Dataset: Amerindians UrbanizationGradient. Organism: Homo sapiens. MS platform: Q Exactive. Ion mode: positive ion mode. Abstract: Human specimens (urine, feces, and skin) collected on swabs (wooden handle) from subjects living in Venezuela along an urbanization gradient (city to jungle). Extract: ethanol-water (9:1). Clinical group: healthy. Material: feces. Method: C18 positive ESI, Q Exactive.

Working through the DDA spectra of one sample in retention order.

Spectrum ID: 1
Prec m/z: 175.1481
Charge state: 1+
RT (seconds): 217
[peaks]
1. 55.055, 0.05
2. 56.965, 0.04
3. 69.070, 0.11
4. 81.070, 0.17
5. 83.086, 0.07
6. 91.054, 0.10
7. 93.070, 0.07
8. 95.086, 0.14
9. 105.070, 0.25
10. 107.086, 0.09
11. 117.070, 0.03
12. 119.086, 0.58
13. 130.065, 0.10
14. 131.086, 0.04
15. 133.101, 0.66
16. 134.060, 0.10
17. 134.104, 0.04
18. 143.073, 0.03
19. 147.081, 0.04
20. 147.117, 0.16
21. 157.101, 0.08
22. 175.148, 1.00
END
The ion is C13H19+.
Annotated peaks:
  55.055 C4H7+
  69.070 C5H9+
  81.070 C6H9+
  83.086 C6H11+
  91.054 C7H7+
  93.070 C7H9+
  95.086 C7H11+
  105.070 C8H9+
  107.086 C8H11+
  117.070 C9H9+
  119.086 C9H11+
  131.086 C10H11+
  147.117 C11H15+
  175.148 C13H19+ (precursor)

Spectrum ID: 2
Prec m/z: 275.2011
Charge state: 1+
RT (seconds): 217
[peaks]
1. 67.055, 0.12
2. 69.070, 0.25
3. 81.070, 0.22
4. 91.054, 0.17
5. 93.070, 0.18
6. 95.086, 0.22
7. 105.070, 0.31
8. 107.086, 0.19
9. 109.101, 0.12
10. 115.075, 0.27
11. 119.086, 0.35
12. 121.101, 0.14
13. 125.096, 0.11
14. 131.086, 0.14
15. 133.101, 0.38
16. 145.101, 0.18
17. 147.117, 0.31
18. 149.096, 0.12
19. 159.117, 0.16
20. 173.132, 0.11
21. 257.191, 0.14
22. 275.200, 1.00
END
The ion is C18H27O2+.
Annotated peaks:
  67.055 C5H7+
  69.070 C5H9+
  81.070 C6H9+
  91.054 C7H7+
  93.070 C7H9+
  95.086 C7H11+
  105.070 C8H9+
  107.086 C8H11+
  109.101 C8H13+
  115.075 C6H11O2+
  119.086 C9H11+
  131.086 C10H11+
  145.101 C11H13+
  147.117 C11H15+
  149.096 C10H13O+
  159.117 C12H15+
  173.132 C13H17+
  257.191 C18H25O+
  275.200 C18H27O2+ (precursor)

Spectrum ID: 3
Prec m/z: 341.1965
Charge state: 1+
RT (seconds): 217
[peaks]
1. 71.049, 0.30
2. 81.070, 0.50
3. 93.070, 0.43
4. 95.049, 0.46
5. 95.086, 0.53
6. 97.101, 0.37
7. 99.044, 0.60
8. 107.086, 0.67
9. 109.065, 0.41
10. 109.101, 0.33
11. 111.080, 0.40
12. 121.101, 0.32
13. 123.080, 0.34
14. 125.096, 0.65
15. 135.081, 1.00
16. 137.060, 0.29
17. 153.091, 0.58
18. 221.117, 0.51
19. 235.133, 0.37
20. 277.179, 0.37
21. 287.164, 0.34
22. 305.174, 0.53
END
The ion is C18H29O6+.
Annotated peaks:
  71.049 C4H7O+
  81.070 C6H9+
  93.070 C7H9+
  95.049 C6H7O+
  95.086 C7H11+
  97.101 C7H13+
  99.044 C5H7O2+
  107.086 C8H11+
  109.065 C7H9O+
  109.101 C8H13+
  111.080 C7H11O+
  135.081 C9H11O+
  137.060 C8H9O2+
  153.091 C9H13O2+
  221.117 C13H17O3+
  235.133 C14H19O3+
  277.179 C17H25O3+
  287.164 C18H23O3+
  305.174 C18H25O4+

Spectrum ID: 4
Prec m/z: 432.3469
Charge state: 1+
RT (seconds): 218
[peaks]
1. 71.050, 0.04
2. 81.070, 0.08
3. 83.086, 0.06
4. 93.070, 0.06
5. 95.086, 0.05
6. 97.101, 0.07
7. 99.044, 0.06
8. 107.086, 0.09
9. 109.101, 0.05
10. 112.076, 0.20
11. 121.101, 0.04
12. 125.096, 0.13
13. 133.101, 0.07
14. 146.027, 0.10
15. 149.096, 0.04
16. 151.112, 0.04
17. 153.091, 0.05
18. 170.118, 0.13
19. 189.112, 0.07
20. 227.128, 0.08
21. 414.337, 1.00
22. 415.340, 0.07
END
Likely formula C27H45NO3 ([M+H]+, ion C27H46NO3+). Likely class: Steroids and steroid derivatives.
Structure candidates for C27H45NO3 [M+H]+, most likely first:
  Peimine, CC1CCC2N(C1)CC1C3CC4C(CC(O)C5CC(O)CCC54C)C3CCC1C2(C)O, p=0.25
  CC1CNC2C(C)C3C(CC4C5CCC6CC(O)CCC6(C)C5CCC43C)OC2(O)C1, p=0.09
  CC1CCC2C(C)C3CCC4(O)C(CC5C4CC(O)C4CC(O)CCC45C)C3CN2C1, p=0.09
  CC1CCC2C(C)C3CC(O)C4C(CC5C4CC(O)C4CC(O)CCC45C)C3CN2C1, p=0.07
  CC1CNC2(CC1O)OC1CC3C4CCC5CC(O)CCC5(C)C4CCC3(C)C1C2C, p=0.04
  not listed, p=0.46
Annotated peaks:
  71.050 C4H7O+
  81.070 C6H9+
  83.086 C6H11+
  93.070 C7H9+
  95.086 C7H11+
  97.101 C7H13+
  99.044 C5H7O2+
  107.086 C8H11+
  109.101 C8H13+
  112.076 C6H10NO+
  149.096 C10H13O+
  151.112 C10H15O+
  153.091 C9H13O2+
  170.118 C9H16NO2+
  414.337 C27H44NO2+

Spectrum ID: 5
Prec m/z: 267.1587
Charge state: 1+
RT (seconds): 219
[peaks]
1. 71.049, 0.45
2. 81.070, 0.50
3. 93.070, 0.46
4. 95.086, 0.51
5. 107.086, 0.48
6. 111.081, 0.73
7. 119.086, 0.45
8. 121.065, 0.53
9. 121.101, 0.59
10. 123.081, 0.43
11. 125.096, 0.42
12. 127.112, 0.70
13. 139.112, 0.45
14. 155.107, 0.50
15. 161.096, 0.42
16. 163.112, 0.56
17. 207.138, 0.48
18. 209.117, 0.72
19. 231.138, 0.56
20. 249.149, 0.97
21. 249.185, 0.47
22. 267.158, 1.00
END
Unassigned.

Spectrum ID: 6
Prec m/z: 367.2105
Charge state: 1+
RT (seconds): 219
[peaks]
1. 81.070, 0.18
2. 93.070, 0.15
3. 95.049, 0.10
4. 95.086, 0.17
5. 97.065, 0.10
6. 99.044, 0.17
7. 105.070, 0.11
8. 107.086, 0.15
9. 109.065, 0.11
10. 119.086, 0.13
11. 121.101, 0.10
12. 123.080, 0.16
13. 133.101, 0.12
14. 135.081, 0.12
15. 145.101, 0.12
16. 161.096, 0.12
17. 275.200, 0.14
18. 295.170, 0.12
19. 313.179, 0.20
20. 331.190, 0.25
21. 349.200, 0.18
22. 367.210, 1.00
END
Ion formula probably C20H31O6+.
Annotated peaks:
  81.070 C6H9+
  93.070 C7H9+
  95.049 C6H7O+
  95.086 C7H11+
  97.065 C6H9O+
  99.044 C5H7O2+
  105.070 C8H9+
  107.086 C8H11+
  109.065 C7H9O+
  119.086 C9H11+
  135.081 C9H11O+
  145.101 C11H13+
  161.096 C11H13O+
  275.200 C18H27O2+
  295.170 C20H23O2+
  313.179 C20H25O3+
  331.190 C20H27O4+
  349.200 C20H29O5+
  367.210 C20H31O6+ (precursor)

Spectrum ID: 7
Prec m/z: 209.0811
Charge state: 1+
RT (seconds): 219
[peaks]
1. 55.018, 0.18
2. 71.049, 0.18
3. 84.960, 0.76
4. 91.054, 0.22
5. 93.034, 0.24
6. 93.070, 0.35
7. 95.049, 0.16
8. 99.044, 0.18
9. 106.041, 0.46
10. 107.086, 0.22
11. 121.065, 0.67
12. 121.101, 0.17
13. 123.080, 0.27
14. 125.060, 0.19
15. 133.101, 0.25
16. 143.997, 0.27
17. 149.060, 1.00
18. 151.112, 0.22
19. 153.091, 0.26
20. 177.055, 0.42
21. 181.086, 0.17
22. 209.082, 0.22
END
The ion is C11H13O4+.
Annotated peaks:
  55.018 C3H3O+
  71.049 C4H7O+
  91.054 C7H7+
  93.034 C6H5O+
  93.070 C7H9+
  95.049 C6H7O+
  99.044 C5H7O2+
  106.041 C7H6O+•
  107.086 C8H11+
  121.065 C8H9O+
  125.060 C7H9O2+
  149.060 C9H9O2+
  153.091 C9H13O2+
  177.055 C10H9O3+
  181.086 C10H13O3+
  209.082 C11H13O4+ (precursor)

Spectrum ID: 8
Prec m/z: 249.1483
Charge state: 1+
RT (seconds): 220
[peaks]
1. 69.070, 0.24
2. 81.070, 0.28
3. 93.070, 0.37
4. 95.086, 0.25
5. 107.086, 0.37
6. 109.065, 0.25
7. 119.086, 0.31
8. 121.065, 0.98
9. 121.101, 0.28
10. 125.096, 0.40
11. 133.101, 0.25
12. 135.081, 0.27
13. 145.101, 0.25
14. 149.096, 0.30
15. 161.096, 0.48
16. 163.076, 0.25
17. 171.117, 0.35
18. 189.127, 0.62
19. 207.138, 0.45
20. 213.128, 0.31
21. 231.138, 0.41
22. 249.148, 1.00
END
The ion is C15H21O3+.
Annotated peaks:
  69.070 C5H9+
  81.070 C6H9+
  93.070 C7H9+
  95.086 C7H11+
  107.086 C8H11+
  109.065 C7H9O+
  119.086 C9H11+
  121.065 C8H9O+
  135.081 C9H11O+
  145.101 C11H13+
  149.096 C10H13O+
  161.096 C11H13O+
  163.076 C10H11O2+
  171.117 C13H15+
  189.127 C13H17O+
  207.138 C13H19O2+
  213.128 C15H17O+
  231.138 C15H19O2+
  249.148 C15H21O3+ (precursor)

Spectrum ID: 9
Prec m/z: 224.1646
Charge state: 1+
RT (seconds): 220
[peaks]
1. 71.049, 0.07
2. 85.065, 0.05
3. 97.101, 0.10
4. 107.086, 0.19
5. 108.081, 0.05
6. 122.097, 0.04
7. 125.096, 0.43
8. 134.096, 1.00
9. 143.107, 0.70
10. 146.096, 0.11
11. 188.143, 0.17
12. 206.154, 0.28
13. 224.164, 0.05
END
The ion is C13H22NO2+.
Annotated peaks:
  71.049 C4H7O+
  85.065 C5H9O+
  97.101 C7H13+
  107.086 C8H11+
  108.081 C7H10N+
  122.097 C8H12N+
  134.096 C9H12N+
  143.107 C8H15O2+
  146.096 C10H12N+
  188.143 C13H18N+
  206.154 C13H20NO+
  224.164 C13H22NO2+ (precursor)

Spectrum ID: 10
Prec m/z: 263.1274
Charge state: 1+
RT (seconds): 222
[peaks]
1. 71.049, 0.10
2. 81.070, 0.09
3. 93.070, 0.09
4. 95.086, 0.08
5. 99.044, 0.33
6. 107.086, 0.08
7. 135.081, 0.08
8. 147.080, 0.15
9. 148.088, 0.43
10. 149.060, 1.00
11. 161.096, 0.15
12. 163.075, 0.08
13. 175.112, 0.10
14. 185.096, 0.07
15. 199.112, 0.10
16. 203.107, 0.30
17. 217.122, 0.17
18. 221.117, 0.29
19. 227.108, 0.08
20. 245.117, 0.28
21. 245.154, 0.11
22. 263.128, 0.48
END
The ion is C15H19O4+.
Annotated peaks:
  71.049 C4H7O+
  81.070 C6H9+
  93.070 C7H9+
  95.086 C7H11+
  99.044 C5H7O2+
  107.086 C8H11+
  135.081 C9H11O+
  147.080 C10H11O+
  148.088 C10H12O+•
  149.060 C9H9O2+
  161.096 C11H13O+
  163.075 C10H11O2+
  175.112 C12H15O+
  185.096 C13H13O+
  199.112 C14H15O+
  203.107 C13H15O2+
  217.122 C14H17O2+
  221.117 C13H17O3+
  227.108 C15H15O2+
  245.117 C15H17O3+
  263.128 C15H19O4+ (precursor)

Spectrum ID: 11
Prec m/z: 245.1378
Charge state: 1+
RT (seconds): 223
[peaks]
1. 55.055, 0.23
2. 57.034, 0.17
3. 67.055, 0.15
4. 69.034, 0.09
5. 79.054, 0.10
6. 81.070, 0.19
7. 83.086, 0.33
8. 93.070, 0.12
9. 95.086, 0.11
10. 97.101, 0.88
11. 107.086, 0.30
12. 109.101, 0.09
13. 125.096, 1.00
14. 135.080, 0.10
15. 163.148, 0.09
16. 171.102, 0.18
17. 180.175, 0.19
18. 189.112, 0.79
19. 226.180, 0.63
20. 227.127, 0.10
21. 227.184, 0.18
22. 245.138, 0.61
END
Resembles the [M+H]+ spectrum of Diethyl 2-methyl-3-oxosuccinate (CCOC(=O)C(=O)C(C)C(=O)OCC, m/z 203.0914); the precursor differs by +C3H6. That gives C12H20O5 ([M+H]+). Treat the relationship as a lead only.
Annotated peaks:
  55.055 C4H7+
  57.034 C3H5O+
  67.055 C5H7+
  69.034 C4H5O+
  79.054 C6H7+
  81.070 C6H9+
  83.086 C6H11+
  93.070 C7H9+
  97.101 C7H13+
  107.086 C8H11+
  109.101 C8H13+
  135.080 C9H11O+
  171.102 C9H15O3+
  189.112 C9H17O4+
  245.138 C12H21O5+ (precursor)

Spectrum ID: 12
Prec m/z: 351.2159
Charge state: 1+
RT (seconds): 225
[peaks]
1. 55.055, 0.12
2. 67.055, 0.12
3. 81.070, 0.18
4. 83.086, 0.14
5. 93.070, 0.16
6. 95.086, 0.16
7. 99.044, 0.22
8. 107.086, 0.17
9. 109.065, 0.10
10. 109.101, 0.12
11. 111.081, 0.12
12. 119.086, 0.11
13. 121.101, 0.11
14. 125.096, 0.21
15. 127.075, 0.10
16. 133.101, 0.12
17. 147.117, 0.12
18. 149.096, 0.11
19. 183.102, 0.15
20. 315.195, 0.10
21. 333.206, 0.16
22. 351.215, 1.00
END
Likely formula C20H30O5 ([M+H]+, ion C20H31O5+).
Annotated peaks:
  55.055 C4H7+
  67.055 C5H7+
  81.070 C6H9+
  83.086 C6H11+
  93.070 C7H9+
  95.086 C7H11+
  99.044 C5H7O2+
  107.086 C8H11+
  109.065 C7H9O+
  109.101 C8H13+
  111.081 C7H11O+
  119.086 C9H11+
  127.075 C7H11O2+
  147.117 C11H15+
  149.096 C10H13O+
  183.102 C10H15O3+
  315.195 C20H27O3+
  333.206 C20H29O4+
  351.215 C20H31O5+ (precursor)

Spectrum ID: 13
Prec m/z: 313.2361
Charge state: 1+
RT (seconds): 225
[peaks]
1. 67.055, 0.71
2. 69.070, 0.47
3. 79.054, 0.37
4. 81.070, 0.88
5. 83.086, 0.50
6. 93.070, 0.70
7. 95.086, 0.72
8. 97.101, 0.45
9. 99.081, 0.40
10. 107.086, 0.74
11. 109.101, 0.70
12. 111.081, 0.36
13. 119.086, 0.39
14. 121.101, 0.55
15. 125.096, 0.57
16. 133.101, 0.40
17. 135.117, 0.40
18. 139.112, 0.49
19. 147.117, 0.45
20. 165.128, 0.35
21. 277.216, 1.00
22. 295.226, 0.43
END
Level 3: related to FA 18:2;O, with +O (+15.9949 Da). Ion C18H33O4+, neutral C18H32O4. Probably an extra oxygen (hydroxylated or oxidized form); the site is not known. The scaffold is a hypothesis.
Annotated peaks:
  67.055 C5H7+
  69.070 C5H9+
  79.054 C6H7+
  81.070 C6H9+
  83.086 C6H11+
  93.070 C7H9+
  95.086 C7H11+
  97.101 C7H13+
  99.081 C6H11O+
  107.086 C8H11+
  109.101 C8H13+
  111.081 C7H11O+
  119.086 C9H11+
  139.112 C9H15O+
  147.117 C11H15+
  165.128 C11H17O+
  277.216 C18H29O2+
  295.226 C18H31O3+

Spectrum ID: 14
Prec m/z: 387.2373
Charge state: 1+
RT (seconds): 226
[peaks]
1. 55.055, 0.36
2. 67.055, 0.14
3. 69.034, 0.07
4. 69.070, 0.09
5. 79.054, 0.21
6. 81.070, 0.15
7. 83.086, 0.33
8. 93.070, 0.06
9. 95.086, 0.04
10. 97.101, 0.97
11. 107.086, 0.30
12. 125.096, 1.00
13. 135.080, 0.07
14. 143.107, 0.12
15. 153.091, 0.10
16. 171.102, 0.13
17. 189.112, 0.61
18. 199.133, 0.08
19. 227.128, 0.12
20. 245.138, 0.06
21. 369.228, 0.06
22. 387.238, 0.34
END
The ion is C20H35O7+.
Annotated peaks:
  55.055 C4H7+
  67.055 C5H7+
  69.034 C4H5O+
  69.070 C5H9+
  79.054 C6H7+
  81.070 C6H9+
  83.086 C6H11+
  93.070 C7H9+
  95.086 C7H11+
  97.101 C7H13+
  107.086 C8H11+
  135.080 C9H11O+
  143.107 C8H15O2+
  153.091 C9H13O2+
  171.102 C9H15O3+
  189.112 C9H17O4+
  199.133 C11H19O3+
  227.128 C12H19O4+
  245.138 C12H21O5+
  369.228 C20H33O6+
  387.238 C20H35O7+ (precursor)

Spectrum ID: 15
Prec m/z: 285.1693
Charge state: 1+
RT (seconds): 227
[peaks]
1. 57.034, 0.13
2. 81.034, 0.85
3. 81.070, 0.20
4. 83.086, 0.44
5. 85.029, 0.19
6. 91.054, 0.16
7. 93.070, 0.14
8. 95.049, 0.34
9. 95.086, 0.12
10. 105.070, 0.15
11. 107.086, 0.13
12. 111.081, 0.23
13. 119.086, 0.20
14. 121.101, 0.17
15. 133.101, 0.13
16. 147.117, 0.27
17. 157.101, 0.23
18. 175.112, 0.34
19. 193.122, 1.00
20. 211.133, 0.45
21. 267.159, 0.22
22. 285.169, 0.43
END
The ion is C15H25O5+.
Annotated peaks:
  57.034 C3H5O+
  81.034 C5H5O+
  81.070 C6H9+
  83.086 C6H11+
  85.029 C4H5O2+
  91.054 C7H7+
  93.070 C7H9+
  95.049 C6H7O+
  95.086 C7H11+
  105.070 C8H9+
  107.086 C8H11+
  111.081 C7H11O+
  119.086 C9H11+
  147.117 C11H15+
  157.101 C12H13+
  175.112 C12H15O+
  193.122 C12H17O2+
  211.133 C12H19O3+
  267.159 C15H23O4+
  285.169 C15H25O5+ (precursor)

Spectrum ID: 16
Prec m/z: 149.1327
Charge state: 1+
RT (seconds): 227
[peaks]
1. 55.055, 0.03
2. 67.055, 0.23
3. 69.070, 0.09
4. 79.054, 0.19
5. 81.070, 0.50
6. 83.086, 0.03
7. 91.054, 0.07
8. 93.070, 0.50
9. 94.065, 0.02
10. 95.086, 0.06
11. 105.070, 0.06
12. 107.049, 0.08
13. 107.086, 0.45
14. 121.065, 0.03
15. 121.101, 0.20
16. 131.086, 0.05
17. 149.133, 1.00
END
The ion is C11H17+.
Annotated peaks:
  55.055 C4H7+
  67.055 C5H7+
  69.070 C5H9+
  79.054 C6H7+
  81.070 C6H9+
  83.086 C6H11+
  91.054 C7H7+
  93.070 C7H9+
  95.086 C7H11+
  105.070 C8H9+
  107.086 C8H11+
  149.133 C11H17+ (precursor)

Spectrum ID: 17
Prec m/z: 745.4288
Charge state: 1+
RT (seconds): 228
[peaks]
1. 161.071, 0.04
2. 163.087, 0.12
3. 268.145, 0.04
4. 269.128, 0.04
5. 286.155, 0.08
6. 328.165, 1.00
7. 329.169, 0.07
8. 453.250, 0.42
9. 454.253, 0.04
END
No confident match or formula.

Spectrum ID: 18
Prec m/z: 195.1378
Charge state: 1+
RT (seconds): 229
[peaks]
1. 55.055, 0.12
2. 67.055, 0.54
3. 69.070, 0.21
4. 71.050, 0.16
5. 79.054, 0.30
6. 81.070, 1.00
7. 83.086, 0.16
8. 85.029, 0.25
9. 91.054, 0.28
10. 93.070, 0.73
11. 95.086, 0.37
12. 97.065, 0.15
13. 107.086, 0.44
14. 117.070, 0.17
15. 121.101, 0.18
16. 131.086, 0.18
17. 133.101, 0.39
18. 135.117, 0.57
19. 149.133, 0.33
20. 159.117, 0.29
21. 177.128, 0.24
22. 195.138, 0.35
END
The ion is C12H19O2+.
Annotated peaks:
  55.055 C4H7+
  67.055 C5H7+
  69.070 C5H9+
  71.050 C4H7O+
  79.054 C6H7+
  81.070 C6H9+
  83.086 C6H11+
  85.029 C4H5O2+
  91.054 C7H7+
  93.070 C7H9+
  95.086 C7H11+
  97.065 C6H9O+
  107.086 C8H11+
  117.070 C9H9+
  131.086 C10H11+
  149.133 C11H17+
  159.117 C12H15+
  177.128 C12H17O+
  195.138 C12H19O2+ (precursor)

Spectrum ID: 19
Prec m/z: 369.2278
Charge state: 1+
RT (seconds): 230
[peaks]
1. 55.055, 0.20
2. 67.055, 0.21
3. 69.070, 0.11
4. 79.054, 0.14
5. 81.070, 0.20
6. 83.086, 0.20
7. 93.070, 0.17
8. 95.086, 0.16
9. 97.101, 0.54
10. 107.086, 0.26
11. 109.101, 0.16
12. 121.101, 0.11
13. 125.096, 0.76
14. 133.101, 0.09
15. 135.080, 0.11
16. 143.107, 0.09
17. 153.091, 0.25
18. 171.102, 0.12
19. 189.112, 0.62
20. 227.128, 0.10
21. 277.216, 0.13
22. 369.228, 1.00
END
The ion is C20H33O6+. Another ion of the same compound would help confirm this.
Annotated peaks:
  55.055 C4H7+
  67.055 C5H7+
  69.070 C5H9+
  79.054 C6H7+
  81.070 C6H9+
  83.086 C6H11+
  93.070 C7H9+
  95.086 C7H11+
  97.101 C7H13+
  107.086 C8H11+
  109.101 C8H13+
  135.080 C9H11O+
  143.107 C8H15O2+
  153.091 C9H13O2+
  171.102 C9H15O3+
  189.112 C9H17O4+
  227.128 C12H19O4+
  277.216 C18H29O2+
  369.228 C20H33O6+ (precursor)

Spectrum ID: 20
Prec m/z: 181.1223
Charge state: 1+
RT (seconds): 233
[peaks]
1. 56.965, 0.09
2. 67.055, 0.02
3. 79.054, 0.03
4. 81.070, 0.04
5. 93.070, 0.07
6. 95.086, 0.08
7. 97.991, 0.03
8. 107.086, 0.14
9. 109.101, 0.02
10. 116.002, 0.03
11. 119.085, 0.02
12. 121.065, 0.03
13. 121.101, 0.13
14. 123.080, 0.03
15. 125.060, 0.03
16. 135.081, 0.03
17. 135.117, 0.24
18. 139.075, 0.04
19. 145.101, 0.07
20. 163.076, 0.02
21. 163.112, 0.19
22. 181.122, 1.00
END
Putatively Dihydroactinidiolide (C11H16O2, [M+H]+): CC1(C)CCCC2(C)OC(=O)C=C12.
Annotated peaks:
  67.055 C5H7+
  79.054 C6H7+
  81.070 C6H9+
  93.070 C7H9+
  95.086 C7H11+
  107.086 C8H11+
  109.101 C8H13+
  119.085 C9H11+
  121.065 C8H9O+
  125.060 C7H9O2+
  139.075 C8H11O2+
  145.101 C11H13+
  163.112 C11H15O+
  181.122 C11H17O2+ (precursor)

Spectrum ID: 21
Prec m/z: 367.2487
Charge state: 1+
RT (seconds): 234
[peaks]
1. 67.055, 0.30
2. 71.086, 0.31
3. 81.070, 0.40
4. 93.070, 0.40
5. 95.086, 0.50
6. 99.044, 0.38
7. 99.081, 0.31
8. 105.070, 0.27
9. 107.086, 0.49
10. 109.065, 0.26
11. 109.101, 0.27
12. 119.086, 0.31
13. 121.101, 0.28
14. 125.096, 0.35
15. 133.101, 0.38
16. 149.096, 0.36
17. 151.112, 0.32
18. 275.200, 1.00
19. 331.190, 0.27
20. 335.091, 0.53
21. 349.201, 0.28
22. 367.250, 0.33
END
The ion is C21H35O5+.
Annotated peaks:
  67.055 C5H7+
  71.086 C5H11+
  81.070 C6H9+
  93.070 C7H9+
  95.086 C7H11+
  99.044 C5H7O2+
  99.081 C6H11O+
  105.070 C8H9+
  107.086 C8H11+
  109.065 C7H9O+
  109.101 C8H13+
  119.086 C9H11+
  149.096 C10H13O+
  151.112 C10H15O+
  275.200 C18H27O2+
  367.250 C21H35O5+ (precursor)

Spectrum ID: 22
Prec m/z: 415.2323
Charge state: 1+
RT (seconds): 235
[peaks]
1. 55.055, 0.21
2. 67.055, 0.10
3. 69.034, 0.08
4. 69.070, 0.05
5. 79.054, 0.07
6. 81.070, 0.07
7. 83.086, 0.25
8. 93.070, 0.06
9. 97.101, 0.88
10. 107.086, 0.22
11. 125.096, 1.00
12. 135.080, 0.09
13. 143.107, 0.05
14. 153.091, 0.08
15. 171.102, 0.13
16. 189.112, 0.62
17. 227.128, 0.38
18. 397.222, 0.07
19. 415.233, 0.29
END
The ion is C21H35O8+.
Annotated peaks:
  55.055 C4H7+
  67.055 C5H7+
  69.034 C4H5O+
  69.070 C5H9+
  79.054 C6H7+
  81.070 C6H9+
  83.086 C6H11+
  93.070 C7H9+
  97.101 C7H13+
  107.086 C8H11+
  135.080 C9H11O+
  143.107 C8H15O2+
  153.091 C9H13O2+
  171.102 C9H15O3+
  189.112 C9H17O4+
  227.128 C12H19O4+
  397.222 C21H33O7+
  415.233 C21H35O8+ (precursor)

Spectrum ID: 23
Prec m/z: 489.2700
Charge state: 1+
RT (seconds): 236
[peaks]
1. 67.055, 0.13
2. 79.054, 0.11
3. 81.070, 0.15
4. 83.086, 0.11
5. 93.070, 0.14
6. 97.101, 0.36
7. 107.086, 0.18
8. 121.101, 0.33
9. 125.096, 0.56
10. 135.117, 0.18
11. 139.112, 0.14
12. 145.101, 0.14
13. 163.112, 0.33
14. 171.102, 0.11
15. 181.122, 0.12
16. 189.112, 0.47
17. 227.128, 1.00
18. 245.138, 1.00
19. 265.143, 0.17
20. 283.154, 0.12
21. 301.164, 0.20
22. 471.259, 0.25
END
The ion is C24H41O10+.
Annotated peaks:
  67.055 C5H7+
  79.054 C6H7+
  81.070 C6H9+
  83.086 C6H11+
  93.070 C7H9+
  97.101 C7H13+
  107.086 C8H11+
  139.112 C9H15O+
  145.101 C11H13+
  163.112 C11H15O+
  171.102 C9H15O3+
  181.122 C11H17O2+
  189.112 C9H17O4+
  227.128 C12H19O4+
  245.138 C12H21O5+
  265.143 C15H21O4+
  283.154 C15H23O5+
  301.164 C15H25O6+
  471.259 C24H39O9+

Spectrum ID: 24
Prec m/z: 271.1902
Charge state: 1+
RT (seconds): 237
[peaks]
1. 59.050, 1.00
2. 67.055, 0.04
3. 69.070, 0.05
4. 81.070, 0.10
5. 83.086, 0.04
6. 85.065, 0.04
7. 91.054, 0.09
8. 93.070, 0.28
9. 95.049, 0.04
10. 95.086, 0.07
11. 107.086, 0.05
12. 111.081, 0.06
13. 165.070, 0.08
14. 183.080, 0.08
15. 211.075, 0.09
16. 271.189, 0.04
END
Likely formula C15H26O4 ([M+H]+, ion C15H27O4+).
Annotated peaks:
  59.050 C3H7O+
  67.055 C5H7+
  69.070 C5H9+
  81.070 C6H9+
  83.086 C6H11+
  85.065 C5H9O+
  91.054 C7H7+
  93.070 C7H9+
  95.049 C6H7O+
  95.086 C7H11+
  107.086 C8H11+
  111.081 C7H11O+
  271.189 C15H27O4+ (precursor)

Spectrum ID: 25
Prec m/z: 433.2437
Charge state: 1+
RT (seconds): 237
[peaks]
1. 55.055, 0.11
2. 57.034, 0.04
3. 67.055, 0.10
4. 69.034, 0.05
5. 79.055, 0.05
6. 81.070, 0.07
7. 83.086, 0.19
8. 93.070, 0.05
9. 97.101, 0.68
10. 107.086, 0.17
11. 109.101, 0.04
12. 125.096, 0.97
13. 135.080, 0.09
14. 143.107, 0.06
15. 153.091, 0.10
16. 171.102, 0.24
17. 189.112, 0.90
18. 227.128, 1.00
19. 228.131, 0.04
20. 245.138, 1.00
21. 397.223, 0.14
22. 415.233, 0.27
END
Ion formula probably C21H37O9+.
Annotated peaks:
  55.055 C4H7+
  57.034 C3H5O+
  67.055 C5H7+
  69.034 C4H5O+
  79.055 C6H7+
  81.070 C6H9+
  83.086 C6H11+
  93.070 C7H9+
  97.101 C7H13+
  107.086 C8H11+
  109.101 C8H13+
  135.080 C9H11O+
  143.107 C8H15O2+
  153.091 C9H13O2+
  171.102 C9H15O3+
  189.112 C9H17O4+
  227.128 C12H19O4+
  245.138 C12H21O5+
  397.223 C21H33O7+
  415.233 C21H35O8+
